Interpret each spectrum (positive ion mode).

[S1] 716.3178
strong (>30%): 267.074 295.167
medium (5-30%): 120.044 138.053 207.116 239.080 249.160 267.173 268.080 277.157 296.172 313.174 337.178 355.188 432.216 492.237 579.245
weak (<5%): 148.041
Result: Not annotated. tR 8.2 min.

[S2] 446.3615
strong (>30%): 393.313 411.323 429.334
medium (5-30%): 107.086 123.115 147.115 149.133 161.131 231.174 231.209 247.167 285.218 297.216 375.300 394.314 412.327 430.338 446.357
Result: Ion C28H48NO3+, likely [M+NH4]+ of C28H44O3; structure open. tR 8.3 min.
Peaks: 107.086 = C8H11+ | 123.115 = C9H15+ | 147.115 = C11H15+ | 231.174 = C16H23O+ | 231.209 = C17H27+ | 247.167 = C16H23O2+ (C12H25NO lost) | 285.218 = C20H29O+ (C8H19NO2 lost) | 375.300 = C28H39+ (H9NO3 lost) | 393.313 = C28H41O+ (2 H2O + NH3 lost) | 411.323 = C28H43O2+ (H2O + NH3 lost) | 429.334 = C28H45O3+ (NH3 lost) | 446.357 = precursor

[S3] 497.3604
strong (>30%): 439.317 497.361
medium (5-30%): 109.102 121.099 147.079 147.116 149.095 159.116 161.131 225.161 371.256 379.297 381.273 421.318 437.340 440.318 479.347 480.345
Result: Composition C30H50NaO4+; not identified further. Another ion of the same compound would help confirm this. tR 8.2 min.
Peaks: 109.102 = C8H13+ | 381.273 = C24H38NaO2+ (C6H12O2 lost) | 479.347 = C30H48NaO3+ (H2O lost) | 497.361 = precursor

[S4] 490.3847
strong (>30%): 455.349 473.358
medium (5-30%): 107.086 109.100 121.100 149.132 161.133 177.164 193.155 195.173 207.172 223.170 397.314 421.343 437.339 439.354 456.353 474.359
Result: Ion C30H52NO4+, likely [M+NH4]+ of C30H48O4; structure open. tR 7.7 min.
Peaks: 107.086 = C8H11+ | 109.100 = C8H13+ | 177.164 = C13H21+ | 195.173 = C13H23O+ | 207.172 = C14H23O+ | 223.170 = C14H23O2+ | 397.314 = C27H41O2+ (C3H11NO2 lost) | 437.339 = C30H45O2+ (2 H2O + NH3 lost) | 455.349 = C30H47O3+ (H2O + NH3 lost) | 473.358 = C30H49O4+ (NH3 lost)

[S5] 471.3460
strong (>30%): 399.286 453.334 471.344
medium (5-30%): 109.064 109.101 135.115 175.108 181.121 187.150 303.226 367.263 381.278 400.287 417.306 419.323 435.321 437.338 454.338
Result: Composition C30H47O4+; not identified further. tR 8.0 min.
Peaks: 109.064 = C7H9O+ | 109.101 = C8H13+ | 181.121 = C11H17O2+ | 367.263 = C25H35O2+ (C5H12O2 lost) | 381.278 = C26H37O2+ (C4H10O2 lost) | 399.286 = C26H39O3+ (C4H8O lost) | 435.321 = C30H43O2+ (2 H2O lost) | 453.334 = C30H45O3+ (H2O lost) | 471.344 = precursor

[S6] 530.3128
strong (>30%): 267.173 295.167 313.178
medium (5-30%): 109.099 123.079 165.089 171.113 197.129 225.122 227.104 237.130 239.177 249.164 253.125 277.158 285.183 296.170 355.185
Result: Unknown. tR 7.8 min.

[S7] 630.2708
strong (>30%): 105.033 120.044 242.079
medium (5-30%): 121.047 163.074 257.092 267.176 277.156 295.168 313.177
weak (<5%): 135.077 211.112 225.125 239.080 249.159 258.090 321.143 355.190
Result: Unknown. tR 8.1 min.

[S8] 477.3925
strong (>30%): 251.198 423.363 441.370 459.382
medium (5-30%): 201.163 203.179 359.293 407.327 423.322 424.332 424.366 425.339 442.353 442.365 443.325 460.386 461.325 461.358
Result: Composition C30H53O4+; not identified further. tR 8.4 min.
Peaks: 201.163 = C15H21+ | 203.179 = C15H23+ | 251.198 = C16H27O2+ | 359.293 = C24H39O2+ (C6H14O2 lost) | 407.327 = C29H43O+ (CH10O3 lost) | 423.363 = C30H47O+ (3 H2O lost) | 425.339 = C29H45O2+ (CH8O2 lost) | 441.370 = C30H49O2+ (2 H2O lost) | 459.382 = C30H51O3+ (H2O lost) | 461.358 = C29H49O4+ (CH4 lost)
Chance of each structure for C30H52O4 [M+H]+: Panaxatriol, CC1(C)CCCC(C)(C2CCC3(C)C2C(O)CC2C4(C)CCC(O)C(C)(C)C4C(O)CC23C)O1, p=16% | CC(C)(O)C1CCC(C)(C2CCC3(C)C2C(O)CC2C4(C)CCC(O)C(C)(C)C4CCC23C)O1, p=6% | other, p=78%

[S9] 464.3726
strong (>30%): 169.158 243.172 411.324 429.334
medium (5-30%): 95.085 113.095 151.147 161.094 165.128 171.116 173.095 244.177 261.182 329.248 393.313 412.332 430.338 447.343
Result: Best ion formula, uncertain: C28H50NO4+. tR 7.8 min.
Peaks: 95.085 = C7H11+ | 113.095 = C7H13O+ | 151.147 = C11H19+ | 161.094 = C11H13O+ | 165.128 = C11H17O+ | 169.158 = C11H21O+ | 171.116 = C13H15+ | 173.095 = C12H13O+ | 243.172 = C17H23O+ | 261.182 = C17H25O2+ | 393.313 = C28H41O+ (H9NO3 lost) | 411.324 = C28H43O2+ (2 H2O + NH3 lost) | 429.334 = C28H45O3+ (H2O + NH3 lost) | 447.343 = C28H47O4+ (NH3 lost)

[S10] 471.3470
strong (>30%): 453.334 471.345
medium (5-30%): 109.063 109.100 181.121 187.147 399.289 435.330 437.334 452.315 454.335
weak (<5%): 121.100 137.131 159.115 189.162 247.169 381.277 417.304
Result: Composition C30H47O4+; not identified further. tR 7.5 min.
Peaks: 109.063 = C7H9O+ | 109.100 = C8H13+ | 137.131 = C10H17+ | 159.115 = C12H15+ | 181.121 = C11H17O2+ | 187.147 = C14H19+ | 189.162 = C14H21+ | 247.169 = C16H23O2+ | 381.277 = C26H37O2+ (C4H10O2 lost) | 399.289 = C26H39O3+ (C4H8O lost) | 435.330 = C30H43O2+ (2 H2O lost) | 453.334 = C30H45O3+ (H2O lost) | 471.345 = precursor

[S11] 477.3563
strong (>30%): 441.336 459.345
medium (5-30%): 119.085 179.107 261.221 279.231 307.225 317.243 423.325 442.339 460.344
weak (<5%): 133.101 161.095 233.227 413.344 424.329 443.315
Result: Ion C29H49O5+, likely [M+H]+ of C29H48O5; structure open. tR 7.4 min.
Peaks: 119.085 = C9H11+ | 179.107 = C11H15O2+ | 233.227 = C17H29+ | 261.221 = C18H29O+ | 279.231 = C18H31O2+ (C11H18O3 lost) | 307.225 = C19H31O3+ (C10H18O2 lost) | 317.243 = C21H33O2+ (C8H16O3 lost) | 423.325 = C29H43O2+ (3 H2O lost) | 441.336 = C29H45O3+ (2 H2O lost) | 459.345 = C29H47O4+ (H2O lost)

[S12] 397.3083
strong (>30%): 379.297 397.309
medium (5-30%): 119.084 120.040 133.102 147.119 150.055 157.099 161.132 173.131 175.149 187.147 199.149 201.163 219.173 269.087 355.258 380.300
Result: Composition C27H41O2+; not identified further. tR 7.5 min.
Peaks: 119.084 = C9H11+ | 173.131 = C13H17+ | 175.149 = C13H19+ | 187.147 = C14H19+ | 199.149 = C15H19+ (C12H22O2 lost) | 201.163 = C15H21+ (C12H20O2 lost) | 219.173 = C15H23O+ (C12H18O lost) | 355.258 = C24H35O2+ (C3H6 lost) | 379.297 = C27H39O+ (H2O lost) | 397.309 = precursor

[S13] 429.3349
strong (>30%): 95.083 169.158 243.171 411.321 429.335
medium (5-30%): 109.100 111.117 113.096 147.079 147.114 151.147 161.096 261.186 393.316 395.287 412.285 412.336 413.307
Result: Best ion formula, uncertain: C28H45O3+. tR 7.9 min.
Peaks: 95.083 = C7H11+ | 109.100 = C8H13+ | 111.117 = C8H15+ | 113.096 = C7H13O+ | 147.079 = C10H11O+ | 151.147 = C11H19+ | 161.096 = C11H13O+ | 169.158 = C11H21O+ | 243.171 = C17H23O+ (C11H22O2 lost) | 261.186 = C17H25O2+ (C11H20O lost) | 393.316 = C28H41O+ (2 H2O lost) | 411.321 = C28H43O2+ (H2O lost) | 413.307 = C27H41O3+ (CH4 lost) | 429.335 = precursor

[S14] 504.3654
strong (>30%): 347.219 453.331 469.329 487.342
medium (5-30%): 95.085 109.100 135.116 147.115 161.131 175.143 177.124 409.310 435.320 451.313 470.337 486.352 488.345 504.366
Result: Ion C30H50NO5+, likely [M+NH4]+ of C30H46O5; structure open. tR 7.6 min.
Peaks: 95.085 = C7H11+ | 109.100 = C8H13+ | 135.116 = C10H15+ | 147.115 = C11H15+ | 347.219 = C21H31O4+ (C9H19NO lost) | 409.310 = C28H41O2+ (C2H9NO3 lost) | 469.329 = C30H45O4+ (H2O + NH3 lost) | 486.352 = C30H48NO4+ (H2O lost) | 487.342 = C30H47O5+ (NH3 lost) | 504.366 = precursor

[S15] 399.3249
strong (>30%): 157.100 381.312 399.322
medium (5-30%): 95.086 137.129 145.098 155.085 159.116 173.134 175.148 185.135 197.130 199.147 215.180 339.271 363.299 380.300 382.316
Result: Composition C27H43O2+; not identified further. Class: Steroids and steroid derivatives. tR 7.8 min.
Peaks: 95.086 = C7H11+ | 155.085 = C12H11+ | 157.100 = C12H13+ | 159.116 = C12H15+ | 173.134 = C13H17+ | 175.148 = C13H19+ | 197.130 = C15H17+ | 199.147 = C15H19+ | 215.180 = C16H23+ (C11H20O2 lost) | 339.271 = C24H35O+ (C3H8O lost) | 381.312 = C27H41O+ (H2O lost) | 399.322 = precursor
Chance of each structure: Calcitriol, C=C1C(=CC=C2CCCC3(C)C2CCC3C(C)CCCC(C)(C)O)CC(O)CC1O as [M+H-H2O]+, p=17% | CC(C)CC=CC(C)C1CCC2C3=CC4OC45CC(O)CCC5(C)C3CCC21C as [M+H]+, p=5% | Tacalcitol, C=C1C(=CC=C2CCCC3(C)C2CCC3C(C)CCC(O)C(C)C)CC(O)CC1O as [M+H-H2O]+, p=5% | CC(C)=CCCC(C)C1CCC2C3CC=C4CC(O)CCC4(C)C3CC(=O)C12C as [M+H]+, p=4% | other, p=69%

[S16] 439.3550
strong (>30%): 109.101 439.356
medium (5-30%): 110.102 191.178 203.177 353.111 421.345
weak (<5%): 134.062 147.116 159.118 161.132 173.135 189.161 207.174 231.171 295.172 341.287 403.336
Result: Composition C30H47O2+; not identified further. tR 7.2 min.
Peaks: 109.101 = C8H13+ | 147.116 = C11H15+ | 159.118 = C12H15+ | 191.178 = C14H23+ | 203.177 = C15H23+ | 421.345 = C30H45O+ (H2O lost) | 439.356 = precursor

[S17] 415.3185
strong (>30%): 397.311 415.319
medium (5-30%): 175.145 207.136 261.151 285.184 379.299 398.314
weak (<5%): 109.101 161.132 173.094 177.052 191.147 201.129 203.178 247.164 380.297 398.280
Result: Best ion formula, uncertain: C27H43O3+. tR 7.2 min.
Peaks: 109.101 = C8H13+ | 203.178 = C15H23+ | 207.136 = C13H19O2+ | 261.151 = C16H21O3+ (C11H22 lost) | 285.184 = C19H25O2+ (C8H18O lost) | 379.299 = C27H39O+ (2 H2O lost) | 397.311 = C27H41O2+ (H2O lost) | 415.319 = precursor

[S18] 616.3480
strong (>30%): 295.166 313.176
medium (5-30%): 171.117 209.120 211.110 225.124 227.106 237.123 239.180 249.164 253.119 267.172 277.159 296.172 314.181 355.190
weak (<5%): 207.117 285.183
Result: Ion C34H50NO9+, likely [M+NH4]+ of C34H46O9; structure open. Class: Prenol lipids. tR 7.6 min.
Peaks: 171.117 = C13H15+ | 207.117 = C16H15+ | 211.110 = C15H15O+ | 227.106 = C15H15O2+ | 239.180 = C18H23+ | 249.164 = C19H21+ | 253.119 = C17H17O2+ | 267.172 = C19H23O+ | 277.159 = C20H21O+ | 285.183 = C19H25O2+ | 295.166 = C20H23O2+ | 296.172 = C12H26NO7+ | 313.176 = C20H25O3+ | 355.190 = C22H27O4+

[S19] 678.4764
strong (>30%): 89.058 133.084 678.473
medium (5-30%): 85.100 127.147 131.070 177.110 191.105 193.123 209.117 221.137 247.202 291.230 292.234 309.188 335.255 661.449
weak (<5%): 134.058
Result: Ion C35H68NO11+, likely [M+NH4]+ of C35H64O11; structure open. tR 8.0 min.
Peaks: 85.100 = C6H13+ | 89.058 = C4H9O2+ | 127.147 = C9H19+ | 131.070 = C6H11O3+ | 133.084 = C6H13O3+ | 177.110 = C8H17O4+ | 191.105 = C12H15O2+ | 193.123 = C12H17O2+ | 209.117 = C12H17O3+ | 221.137 = C10H21O5+ | 247.202 = C17H27O+ | 291.230 = C19H31O2+ | 335.255 = C21H35O3+ | 661.449 = C35H65O11+ (NH3 lost) | 678.473 = precursor
Chance of each structure for C35H64O11 [M+NH4]+: CCCCCCCCCc1ccc(OCCOCCOCCOCCOCCOCCOCCOCCOCCOCCO)cc1, p=27% | CCCCCCC(C)(C)c1ccc(OCCOCCOCCOCCOCCOCCOCCOCCOCCOCCO)cc1, p=16% | CC(C)CC(C)CC(C)c1ccc(OCCOCCOCCOCCOCCOCCOCCOCCOCCOCCO)cc1, p=4% | other, p=53%

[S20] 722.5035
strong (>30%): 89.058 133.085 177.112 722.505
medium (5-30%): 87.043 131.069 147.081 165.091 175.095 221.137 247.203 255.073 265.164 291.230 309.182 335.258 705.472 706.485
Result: Composition C37H72NO12+; not identified further. tR 8.1 min.
Peaks: 87.043 = C4H7O2+ | 89.058 = C4H9O2+ | 131.069 = C6H11O3+ | 147.081 = C10H11O+ | 165.091 = C10H13O2+ | 175.095 = C8H15O4+ | 177.112 = C8H17O4+ | 221.137 = C10H21O5+ | 247.203 = C17H27O+ | 265.164 = C12H25O6+ | 291.230 = C19H31O2+ | 309.182 = C21H25O2+ | 335.258 = C21H35O3+ | 705.472 = C37H69O12+ (NH3 lost) | 722.505 = precursor

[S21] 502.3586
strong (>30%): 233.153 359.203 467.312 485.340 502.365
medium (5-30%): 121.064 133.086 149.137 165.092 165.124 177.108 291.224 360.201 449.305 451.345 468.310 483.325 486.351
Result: No annotation. tR 7.8 min.

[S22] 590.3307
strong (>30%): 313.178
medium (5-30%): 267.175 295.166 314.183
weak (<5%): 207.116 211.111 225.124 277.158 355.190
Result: Ion C32H48NO9+, likely [M+NH4]+ of C32H44O9; structure open. tR 7.8 min.
Peaks: 225.124 = C16H17O+ | 267.175 = C19H23O+ | 295.166 = C20H23O2+ | 313.178 = C20H25O3+

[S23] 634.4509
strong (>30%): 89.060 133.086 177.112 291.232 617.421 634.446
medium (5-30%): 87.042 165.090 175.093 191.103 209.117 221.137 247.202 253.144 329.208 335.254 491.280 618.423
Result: C33H60O10, [M+NH4]+: Nonoxynol-9 or an isomer (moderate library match). CCCCCCCCCc1ccc(OCCOCCOCCOCCOCCOCCOCCOCCOCCO)cc1. Belongs to Benzenoids / Phenol ethers. tR 8.0 min.
Peaks: 87.042 = C4H7O2+ | 89.060 = C4H9O2+ | 165.090 = C10H13O2+ | 177.112 = C8H17O4+ | 209.117 = C12H17O3+ | 221.137 = C10H21O5+ | 247.202 = C17H27O+ | 291.232 = C19H31O2+ | 335.254 = C21H35O3+ | 491.280 = C24H43O10+ (C9H21N lost) | 617.421 = C33H61O10+ (NH3 lost) | 634.446 = precursor

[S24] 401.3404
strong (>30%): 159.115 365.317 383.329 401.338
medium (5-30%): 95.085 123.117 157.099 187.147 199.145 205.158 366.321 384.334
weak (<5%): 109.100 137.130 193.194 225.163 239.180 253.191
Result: Composition C27H45O2+; not identified further. Class: Steroids and steroid derivatives. tR 8.4 min.
Peaks: 95.085 = C7H11+ | 109.100 = C8H13+ | 123.117 = C9H15+ | 159.115 = C12H15+ | 187.147 = C14H19+ | 193.194 = C14H25+ | 205.158 = C14H21O+ (C13H24O lost) | 365.317 = C27H41+ (2 H2O lost) | 383.329 = C27H43O+ (H2O lost) | 401.338 = precursor
Chance of each structure for C27H44O2 [M+H]+: 7-Dehydrocholesterol 5,6-oxide, CC(C)CCCC(C)C1CCC2C3=CC4OC45CC(O)CCC5(C)C3CCC21C, p=6% | CC(C)CCCC(C)C1CCC2C3=C(CCC21C)C1(C)CCC(O)CC1CC3=O, p=6% | CC(C)CCCC(C)C1CCC2C3=CCC4CC(O)CCC4(C)C34OC4CC21C, p=4% | 25-Hydroxytachysterol 3, CC1=C(C=CC2=CCCC3(C)C2CCC3C(C)CCCC(C)(C)O)CC(O)CC1, p=4% | CC(C)CCCC(C)C1CC2OC23C2=CCC4CC(O)CCC4(C)C2CCC13C, p=3% | other, p=77%

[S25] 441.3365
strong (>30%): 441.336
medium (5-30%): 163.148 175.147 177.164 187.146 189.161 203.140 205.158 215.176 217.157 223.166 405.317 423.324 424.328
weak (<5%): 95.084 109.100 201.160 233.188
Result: Ion C29H45O3+, likely [M+H]+ of C29H44O3; structure open. Class: Prenol lipids. tR 7.9 min.
Peaks: 95.084 = C7H11+ | 109.100 = C8H13+ | 163.148 = C12H19+ | 175.147 = C13H19+ | 177.164 = C13H21+ | 187.146 = C14H19+ | 205.158 = C14H21O+ | 217.157 = C15H21O+ | 223.166 = C14H23O2+ | 233.188 = C16H25O+ | 405.317 = C29H41O+ (2 H2O lost) | 423.324 = C29H43O2+ (H2O lost) | 441.336 = precursor

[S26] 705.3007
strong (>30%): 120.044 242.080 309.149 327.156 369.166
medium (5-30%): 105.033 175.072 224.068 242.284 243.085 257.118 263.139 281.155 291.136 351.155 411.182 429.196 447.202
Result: Unknown. tR 7.2 min.

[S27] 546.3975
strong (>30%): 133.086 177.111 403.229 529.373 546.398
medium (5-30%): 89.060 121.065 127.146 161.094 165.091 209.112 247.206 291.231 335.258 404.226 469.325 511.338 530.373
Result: Composition C29H56NO8+; not identified further. Class: Benzene and substituted derivatives. tR 7.9 min.
Peaks: 121.065 = C8H9O+ | 127.146 = C9H19+ | 161.094 = C11H13O+ | 165.091 = C10H13O2+ | 247.206 = C17H27O+ | 291.231 = C19H31O2+ | 403.229 = C20H35O8+ (C9H21N lost) | 404.226 = C19H34NO8+ (C10H22 lost) | 529.373 = C29H53O8+ (NH3 lost) | 530.373 = C28H52NO8+ (CH4 lost) | 546.398 = precursor

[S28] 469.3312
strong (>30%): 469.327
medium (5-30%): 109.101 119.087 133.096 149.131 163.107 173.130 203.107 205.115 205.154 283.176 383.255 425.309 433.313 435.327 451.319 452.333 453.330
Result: Composition C30H45O4+; not identified further. tR 7.6 min.
Peaks: 109.101 = C8H13+ | 119.087 = C9H11+ | 173.130 = C13H17+ | 203.107 = C13H15O2+ | 383.255 = C25H35O3+ (C5H10O lost) | 425.309 = C28H41O3+ (C2H4O lost) | 433.313 = C30H41O2+ (2 H2O lost) | 451.319 = C30H43O3+ (H2O lost) | 469.327 = precursor

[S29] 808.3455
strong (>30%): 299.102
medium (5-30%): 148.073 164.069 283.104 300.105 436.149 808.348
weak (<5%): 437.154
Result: Not annotated. tR 7.5 min.

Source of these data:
Source: Euphorbia milii
MS platform: Maxis II q-TOF
Preparation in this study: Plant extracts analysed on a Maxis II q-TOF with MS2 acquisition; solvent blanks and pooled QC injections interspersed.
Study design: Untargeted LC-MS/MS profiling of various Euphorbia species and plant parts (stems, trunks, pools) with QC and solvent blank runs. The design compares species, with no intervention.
Data set: Various plant parts
Keywords: Euphorbia, LC-MS
